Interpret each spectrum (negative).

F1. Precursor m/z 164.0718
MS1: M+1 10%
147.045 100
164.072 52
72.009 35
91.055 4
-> Best structure, with high confidence: Phenylalanine, NC(Cc1ccccc1)C(=O)O (C9H11NO2, [M-H]-). Class: Carboxylic acids and derivatives. RT = 2.4 min Collision energy 40.
Candidates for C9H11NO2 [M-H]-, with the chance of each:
Phenylalanine, NC(Cc1ccccc1)C(=O)O 97%
not listed 3%
Peak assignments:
m/z 164.072 C9H10NO2- (precursor)
m/z 147.045 C9H7O2- (loss of NH3)
m/z 72.009 C2H2NO2- (loss of C7H8)

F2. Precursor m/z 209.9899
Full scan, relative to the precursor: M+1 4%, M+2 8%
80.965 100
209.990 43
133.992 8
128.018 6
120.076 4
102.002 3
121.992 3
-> C5H8NO4S2-; most likely C5H9NO4S2 as [M-H]-. No structure assigned. RT = 2.9 min Collision energy 40.
Peak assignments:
m/z 209.990 C5H8NO4S2- (precursor)
m/z 133.992 C3H4NO3S- (loss of C2H4OS)
m/z 128.018 C5H6NOS- (loss of H2O3S)
m/z 80.965 HO3S-

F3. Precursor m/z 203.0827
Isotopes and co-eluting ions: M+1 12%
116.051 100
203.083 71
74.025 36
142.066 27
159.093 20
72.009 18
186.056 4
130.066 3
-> Tryptophan, C11H12N2O2, [M-H]-, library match (level 2). SMILES NC(Cc1c[nH]c2ccccc12)C(=O)O. (Indoles and derivatives). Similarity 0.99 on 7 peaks. RT = 3.0 min Collision energy 40.
Peak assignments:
m/z 203.083 C11H11N2O2- (precursor)
m/z 186.056 C11H8NO2- (loss of NH3)
m/z 159.093 C10H11N2- (loss of CO2)
m/z 142.066 C10H8N- (loss of CH3NO2)
m/z 130.066 C9H8N- (piece *Cc1c[nH]c2ccccc12)
m/z 116.051 C8H6N- (piece *c1c[nH]c2ccccc12)
m/z 74.025 C2H4NO2- glycinate
m/z 72.009 C2H2NO2-

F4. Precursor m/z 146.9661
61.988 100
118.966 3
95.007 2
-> No confident match or formula. RT = 3.4 min Collision energy 40.

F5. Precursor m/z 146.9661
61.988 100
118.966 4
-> Not annotated. RT = 3.4 min Collision energy 40.

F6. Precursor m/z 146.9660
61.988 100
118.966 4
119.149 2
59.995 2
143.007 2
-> No confident match or formula. RT = 3.5 min Collision energy 40.

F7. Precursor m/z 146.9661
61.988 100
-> No confident match or formula. RT = 4.2 min Collision energy 40.

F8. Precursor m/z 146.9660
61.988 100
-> Not annotated. RT = 4.4 min Collision energy 40.

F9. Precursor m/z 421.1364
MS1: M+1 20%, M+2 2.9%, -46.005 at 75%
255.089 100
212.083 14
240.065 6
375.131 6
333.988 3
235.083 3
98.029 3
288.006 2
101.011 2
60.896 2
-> The ion is C18H21N4O8-. Class: Pteridines and derivatives. RT = 4.5 min Collision energy 40.
Peak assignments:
m/z 375.131 C17H19N4O6- (loss of CH2O2)
m/z 212.083 C12H10N3O-

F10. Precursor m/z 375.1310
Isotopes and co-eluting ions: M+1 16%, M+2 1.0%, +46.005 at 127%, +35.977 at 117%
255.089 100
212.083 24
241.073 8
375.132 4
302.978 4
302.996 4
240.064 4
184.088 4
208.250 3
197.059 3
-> C17H20N4O6, seen as [M-H]-. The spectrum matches Riboflavin, Cc1cc2nc3c(=O)[nH]c(=O)nc-3n(CC(O)C(O)C(O)CO)c2cc1C (MSI level 2). Isomers are not excluded. Compound class: Pteridines and derivatives. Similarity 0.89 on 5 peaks. RT = 4.5 min Collision energy 40.
Peak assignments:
m/z 375.132 C17H19N4O6- (precursor)
m/z 212.083 C12H10N3O-
m/z 184.088 C11H10N3-

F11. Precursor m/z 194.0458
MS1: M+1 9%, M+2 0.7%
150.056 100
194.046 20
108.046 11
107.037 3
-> C9H8NO4-; most likely C9H9NO4 as [M-H]-. No structure assigned. RT = 4.6 min Collision energy 40.
Candidates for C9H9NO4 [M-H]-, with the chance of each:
N-Acetyl Mesalazine, CC(=O)Nc1ccc(O)c(C(=O)O)c1 21%
not listed 79%
Peak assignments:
m/z 194.046 C9H8NO4- (precursor)
m/z 150.056 C8H8NO2- (loss of CO2)
m/z 108.046 C6H6NO- (loss of C3H2O3)

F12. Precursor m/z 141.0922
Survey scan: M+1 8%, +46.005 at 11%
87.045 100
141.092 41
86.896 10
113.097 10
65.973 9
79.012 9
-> Lipid FA 8:1 (C8H14O2, [M-H]-); chains and positions are not fixed. RT = 5.5 min Collision energy 40.
Peak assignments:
m/z 141.092 C8H13O2- (precursor)
m/z 113.097 C7H13O- (loss of CO)
m/z 87.045 C4H7O2- (loss of C4H6)

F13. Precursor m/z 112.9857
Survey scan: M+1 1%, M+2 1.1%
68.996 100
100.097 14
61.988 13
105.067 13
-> The ion is C2F3O2-. Class: Carboxylic acids and derivatives. RT = 5.6 min Collision energy 40.
Peak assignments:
m/z 68.996 CF3- (loss of CO2)

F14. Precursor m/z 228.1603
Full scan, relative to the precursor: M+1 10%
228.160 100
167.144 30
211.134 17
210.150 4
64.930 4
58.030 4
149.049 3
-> C12H22NO3-; most likely C12H23NO3 as [M-H]-. No structure assigned. Class: Fatty Acyls. RT = 5.9 min Collision energy 40.
Candidates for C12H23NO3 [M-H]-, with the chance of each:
12-amino-12-oxododecanoic acid, NC(=O)CCCCCCCCCCC(=O)O (in silico) 12%
not listed 88%
Peak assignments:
m/z 228.160 C12H22NO3- (precursor)
m/z 211.134 C12H19O3- (loss of NH3)
m/z 210.150 C12H20NO2- (loss of H2O)
m/z 167.144 C11H19O- (loss of CH3NO2)
m/z 58.030 C2H4NO-

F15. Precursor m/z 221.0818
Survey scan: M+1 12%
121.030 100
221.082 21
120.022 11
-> C12H13O4-; most likely C12H14O4 as [M-H]-. No structure assigned. Class: Benzene and substituted derivatives. RT = 6.3 min Collision energy 40.
Peak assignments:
m/z 221.082 C12H13O4- (precursor)
m/z 121.030 C7H5O2-
m/z 120.022 C7H4O2-•

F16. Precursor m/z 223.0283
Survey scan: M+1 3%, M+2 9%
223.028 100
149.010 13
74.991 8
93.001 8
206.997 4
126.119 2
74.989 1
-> Formula only (level 4): C7H12O6S, [M-H]-. RT = 6.4 min Collision energy 40.
Peak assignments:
m/z 223.028 C7H11O6S- (precursor)
m/z 206.997 C6H7O6S- (loss of CH4)
m/z 149.010 C4H5O6- (loss of C3H6S)
m/z 93.001 C2H5O2S-
m/z 74.991 C2H3OS-

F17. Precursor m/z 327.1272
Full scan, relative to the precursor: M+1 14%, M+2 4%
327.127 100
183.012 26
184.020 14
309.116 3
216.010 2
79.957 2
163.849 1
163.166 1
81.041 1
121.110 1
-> C16H23O5S-; most likely C16H24O5S as [M-H]-. No structure assigned. Class: Benzene and substituted derivatives. RT = 6.5 min Collision energy 40.
Candidates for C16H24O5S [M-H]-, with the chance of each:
9-(4-sulfophenyl)decanoic acid, CC(CCCCCCCC(=O)O)c1ccc(S(=O)(=O)O)cc1 46%
not listed 54%
Peak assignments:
m/z 327.127 C16H23O5S- (precursor)
m/z 309.116 C16H21O4S- (loss of H2O)
m/z 184.020 C8H8O3S-•
m/z 183.012 C8H7O3S-

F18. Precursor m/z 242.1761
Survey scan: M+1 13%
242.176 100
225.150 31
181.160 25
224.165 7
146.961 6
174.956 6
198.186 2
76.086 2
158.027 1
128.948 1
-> C13H24NO3-; most likely C13H25NO3 as [M-H]-. No structure assigned. Class: Fatty Acyls. RT = 6.5 min Collision energy 40.
Candidates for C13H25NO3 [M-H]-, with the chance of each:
13-amino-13-oxotridecanoic acid, NC(=O)CCCCCCCCCCCC(=O)O (in silico) 17%
not listed 83%
Peak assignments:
m/z 242.176 C13H24NO3- (precursor)
m/z 225.150 C13H21O3- (loss of NH3)
m/z 224.165 C13H22NO2- (loss of H2O)
m/z 198.186 C12H24NO- (loss of CO2)
m/z 181.160 C12H21O- (loss of CH3NO2)

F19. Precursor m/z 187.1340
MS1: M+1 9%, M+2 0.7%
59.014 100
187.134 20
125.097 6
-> The ion is C10H19O3-. RT = 7.0 min Collision energy 40.
Peak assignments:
m/z 187.134 C10H19O3- (precursor)
m/z 125.097 C8H13O- (loss of C2H6O2)
m/z 59.014 C2H3O2-

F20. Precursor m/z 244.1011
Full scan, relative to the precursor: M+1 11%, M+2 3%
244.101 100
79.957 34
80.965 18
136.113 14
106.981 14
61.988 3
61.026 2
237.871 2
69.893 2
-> Tentative composition C11H18NO3S-. RT = 7.0 min Collision energy 40.
Peak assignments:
m/z 244.101 C11H18NO3S- (precursor)
m/z 136.113 C9H14N-
m/z 106.981 C2H3O3S-
m/z 80.965 HO3S-

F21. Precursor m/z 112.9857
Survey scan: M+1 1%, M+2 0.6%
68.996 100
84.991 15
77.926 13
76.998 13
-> C2F3O2-; most likely C2HF3O2 as [M-H]-. No structure assigned. Class: Carboxylic acids and derivatives. RT = 7.3 min Collision energy 40.
Candidates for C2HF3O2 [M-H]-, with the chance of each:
Trifluoroacetic acid, O=C(O)C(F)(F)F 41%
2,2-difluoro-2-hydroxyacetyl fluoride, O=C(F)C(O)(F)F 21%
not listed 38%
Peak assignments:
m/z 84.991 CF3O- (loss of CO)
m/z 68.996 CF3- (loss of CO2)

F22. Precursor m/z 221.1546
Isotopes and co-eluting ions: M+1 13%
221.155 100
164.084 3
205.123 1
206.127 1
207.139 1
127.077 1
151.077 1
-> The ion is C14H21O2-. Class: Benzene and substituted derivatives. May be an in-source fragment. RT = 7.3 min Collision energy 40.
Peak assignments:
m/z 221.155 C14H21O2- (precursor)
m/z 207.139 C13H19O2- (loss of CH2)
m/z 205.123 C13H17O2- (loss of CH4)
m/z 164.084 C10H12O2-•
m/z 151.077 C9H11O2- (loss of C5H10)
m/z 127.077 C7H11O2- (loss of C7H10)

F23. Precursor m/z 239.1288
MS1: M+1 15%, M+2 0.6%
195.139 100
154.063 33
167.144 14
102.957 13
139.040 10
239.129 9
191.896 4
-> C13H19O4-; most likely C13H20O4 as [M-H]-. No structure assigned. RT = 7.4 min Collision energy 40.
Candidates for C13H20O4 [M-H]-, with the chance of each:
CC(C)CC(=O)C1=C(O)C(CC(C)C)OC1=O 7%
CC(C)(C)C(=O)C1(O)OC(=O)C=C1C(C)(C)C (in silico) 7%
not listed 86%
Peak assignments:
m/z 239.129 C13H19O4- (precursor)
m/z 195.139 C12H19O2- (loss of CO2)
m/z 167.144 C11H19O- (loss of C2O3)
m/z 154.063 C8H10O3-•
m/z 139.040 C7H7O3-

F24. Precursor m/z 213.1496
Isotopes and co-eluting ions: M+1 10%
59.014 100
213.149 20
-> The ion is C12H21O3-. RT = 7.6 min Collision energy 40.
Peak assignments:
m/z 213.149 C12H21O3- (precursor)
m/z 59.014 C2H3O2-

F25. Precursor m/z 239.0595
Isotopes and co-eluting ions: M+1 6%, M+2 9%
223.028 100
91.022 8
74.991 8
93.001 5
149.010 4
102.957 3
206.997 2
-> Best formula C8H16O6S as [M-H]-; not identified further. RT = 7.6 min Collision energy 40.
Peak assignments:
m/z 223.028 C7H11O6S- (loss of CH4)
m/z 93.001 C2H5O2S-
m/z 91.022 C3H7OS-
m/z 74.991 C2H3OS-

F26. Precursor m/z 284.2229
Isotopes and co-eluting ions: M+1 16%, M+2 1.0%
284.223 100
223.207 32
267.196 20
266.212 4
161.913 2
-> C16H30NO3-; most likely C16H31NO3 as [M-H]-. No structure assigned. Class: Fatty Acyls. RT = 8.0 min Collision energy 40.
Candidates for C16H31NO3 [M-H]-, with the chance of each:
16-amino-16-oxohexadecanoic acid, NC(=O)CCCCCCCCCCCCCCC(=O)O (in silico) 16%
not listed 84%
Peak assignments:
m/z 284.223 C16H30NO3- (precursor)
m/z 267.196 C16H27O3- (loss of NH3)
m/z 266.212 C16H28NO2- (loss of H2O)
m/z 223.207 C15H27O- (loss of CH3NO2)

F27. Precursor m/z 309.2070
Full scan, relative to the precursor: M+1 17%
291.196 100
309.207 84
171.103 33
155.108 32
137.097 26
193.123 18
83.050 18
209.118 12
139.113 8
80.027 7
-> The ion is C18H29O4-. Class: Fatty Acyls. RT = 8.1 min Collision energy 40.
Peak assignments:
m/z 309.207 C18H29O4- (precursor)
m/z 291.196 C18H27O3- (loss of H2O)
m/z 209.118 C12H17O3-
m/z 193.123 C12H17O2-
m/z 171.103 C9H15O3-
m/z 155.108 C9H15O2-
m/z 139.113 C9H15O-
m/z 137.097 C9H13O-
m/z 83.050 C5H7O-

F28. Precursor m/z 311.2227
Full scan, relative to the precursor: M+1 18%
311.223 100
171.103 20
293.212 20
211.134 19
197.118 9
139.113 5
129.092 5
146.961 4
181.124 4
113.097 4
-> C18H31O4-; most likely C18H32O4 as [M-H]-. No structure assigned. RT = 8.2 min Collision energy 40.
Candidates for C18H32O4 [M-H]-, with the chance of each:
CCCCCC1OC1CC1OC1CCCCCCCC(=O)O 16%
not listed 84%
Peak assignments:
m/z 311.223 C18H31O4- (precursor)
m/z 293.212 C18H29O3- (loss of H2O)
m/z 211.134 C12H19O3-
m/z 197.118 C11H17O3-
m/z 181.124 C11H17O2-
m/z 171.103 C9H15O3-
m/z 139.113 C9H15O-
m/z 129.092 C7H13O2-
m/z 113.097 C7H13O-

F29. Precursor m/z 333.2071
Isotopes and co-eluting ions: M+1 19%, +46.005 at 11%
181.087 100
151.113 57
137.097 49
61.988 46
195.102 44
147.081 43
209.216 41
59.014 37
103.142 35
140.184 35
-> The ion is C20H29O4-. RT = 8.3 min Collision energy 40.
Peak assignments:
m/z 195.102 C11H15O3-
m/z 181.087 C10H13O3-
m/z 151.113 C10H15O-
m/z 147.081 C10H11O-
m/z 137.097 C9H13O-
m/z 59.014 C2H3O2-

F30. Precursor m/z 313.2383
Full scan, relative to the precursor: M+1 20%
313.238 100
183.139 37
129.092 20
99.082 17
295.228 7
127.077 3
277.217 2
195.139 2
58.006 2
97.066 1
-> [M-H]- of FA 18:1;O2, C18H34O4; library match, given at the level the spectrum supports. Only the carbons, unsaturation and extra oxygens of the chain are known. Belongs to fatty acid. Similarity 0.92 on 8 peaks. RT = 8.3 min Collision energy 40.
Peak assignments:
m/z 313.238 C18H33O4- (precursor)
m/z 295.228 C18H31O3- (loss of H2O)
m/z 277.217 C18H29O2- (loss of 2 H2O)
m/z 195.139 C12H19O2-
m/z 183.139 C11H19O2-
m/z 129.092 C7H13O2-
m/z 127.077 C7H11O2-
m/z 99.082 C6H11O-

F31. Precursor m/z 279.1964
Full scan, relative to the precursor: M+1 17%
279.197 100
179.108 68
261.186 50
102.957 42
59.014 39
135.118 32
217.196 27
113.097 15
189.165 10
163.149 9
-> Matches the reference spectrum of FA 17:3;O: C17H28O3, ion [M-H]-. (fatty acid). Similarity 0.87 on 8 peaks. RT = 8.4 min Collision energy 40.
Peak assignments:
m/z 279.197 C17H27O3- (precursor)
m/z 261.186 C17H25O2- (loss of H2O)
m/z 217.196 C16H25- (loss of CH2O3)
m/z 189.165 C14H21- (loss of C3H6O3)
m/z 179.108 C11H15O2-
m/z 163.149 C12H19-
m/z 135.118 C10H15-
m/z 113.097 C7H13O-
m/z 59.014 C2H3O2-

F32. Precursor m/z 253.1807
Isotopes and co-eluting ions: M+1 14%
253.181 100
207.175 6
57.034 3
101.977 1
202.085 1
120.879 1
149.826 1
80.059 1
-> The ion is C15H25O3-. RT = 8.4 min Collision energy 40.
Peak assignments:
m/z 253.181 C15H25O3- (precursor)
m/z 207.175 C14H23O- (loss of CH2O2)
m/z 57.034 C3H5O-

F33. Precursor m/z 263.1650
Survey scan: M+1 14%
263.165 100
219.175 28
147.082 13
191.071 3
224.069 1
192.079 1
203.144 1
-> C16H23O3-; most likely C16H24O3 as [M-H]-. No structure assigned. Class: Benzene and substituted derivatives. RT = 8.4 min Collision energy 40.
Candidates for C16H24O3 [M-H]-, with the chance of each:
Cc1cc(C(C)(C)CC(C)(C)C)cc(C(=O)O)c1O 13%
not listed 87%
Peak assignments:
m/z 263.165 C16H23O3- (precursor)
m/z 219.175 C15H23O- (loss of CO2)
m/z 191.071 C11H11O3- (loss of C5H12)
m/z 147.082 C10H11O-

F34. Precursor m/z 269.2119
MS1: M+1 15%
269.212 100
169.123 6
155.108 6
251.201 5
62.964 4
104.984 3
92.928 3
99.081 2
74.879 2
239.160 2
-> The ion is C16H29O3-. RT = 8.5 min Collision energy 40.
Peak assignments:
m/z 269.212 C16H29O3- (precursor)
m/z 251.201 C16H27O2- (loss of H2O)
m/z 169.123 C10H17O2-
m/z 155.108 C9H15O2-
m/z 99.081 C6H11O-

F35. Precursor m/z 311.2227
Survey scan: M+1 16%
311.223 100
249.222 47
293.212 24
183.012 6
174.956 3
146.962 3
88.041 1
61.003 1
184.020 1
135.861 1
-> The ion is C18H31O4-. Another ion of the same compound would help confirm this. RT = 8.6 min Collision energy 40.
Peak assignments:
m/z 311.223 C18H31O4- (precursor)
m/z 293.212 C18H29O3- (loss of H2O)
m/z 249.222 C17H29O- (loss of CH2O3)

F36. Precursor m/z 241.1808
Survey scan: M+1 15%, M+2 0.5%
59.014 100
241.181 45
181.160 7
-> C14H25O3-; most likely C14H26O3 as [M-H]-. No structure assigned. RT = 8.6 min Collision energy 40.
Peak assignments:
m/z 241.181 C14H25O3- (precursor)
m/z 181.160 C12H21O- (loss of C2H4O2)
m/z 59.014 C2H3O2-

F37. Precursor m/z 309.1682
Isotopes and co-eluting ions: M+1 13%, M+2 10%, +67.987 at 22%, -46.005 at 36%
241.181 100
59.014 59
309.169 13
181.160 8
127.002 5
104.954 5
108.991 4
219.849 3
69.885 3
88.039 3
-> The ion is C15H26NaO5-. Another ion of the same compound would help confirm this. RT = 8.6 min Collision energy 40.
Peak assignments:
m/z 309.169 C15H26NaO5- (precursor)
m/z 241.181 C14H25O3- (loss of CHNaO2)
m/z 181.160 C12H21O-
m/z 127.002 C3H4NaO4-
m/z 59.014 C2H3O2-

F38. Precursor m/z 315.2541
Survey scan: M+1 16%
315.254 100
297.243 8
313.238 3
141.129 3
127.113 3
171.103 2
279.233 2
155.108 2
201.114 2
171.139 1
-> [M-H]- of 9,10-Dihydroxystearic acid (C18H36O4); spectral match. CCCCCCCCC(O)C(O)CCCCCCCC(=O)O Branching and double-bond position are not determined by this spectrum. Belongs to Lipids and lipid-like molecules / Fatty Acyls. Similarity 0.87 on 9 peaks. RT = 8.7 min Collision energy 40.
Peak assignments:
m/z 315.254 C18H35O4- (precursor)
m/z 297.243 C18H33O3- (loss of H2O)
m/z 279.233 C18H31O2- (loss of 2 H2O)
m/z 201.114 C10H17O4-
m/z 171.139 C10H19O2-
m/z 171.103 C9H15O3-
m/z 155.108 C9H15O2-
m/z 141.129 C9H17O-
m/z 127.113 C8H15O-

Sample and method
Organism: Mus musculus
Instrument: Thermo Q Exactive HF hybrid Orbitrap
Sample: material: brown adipose tissue; treatment: room temperature control 23 C; genotype: wild type; time: 2 days; method: negative mode, BEH C18
Data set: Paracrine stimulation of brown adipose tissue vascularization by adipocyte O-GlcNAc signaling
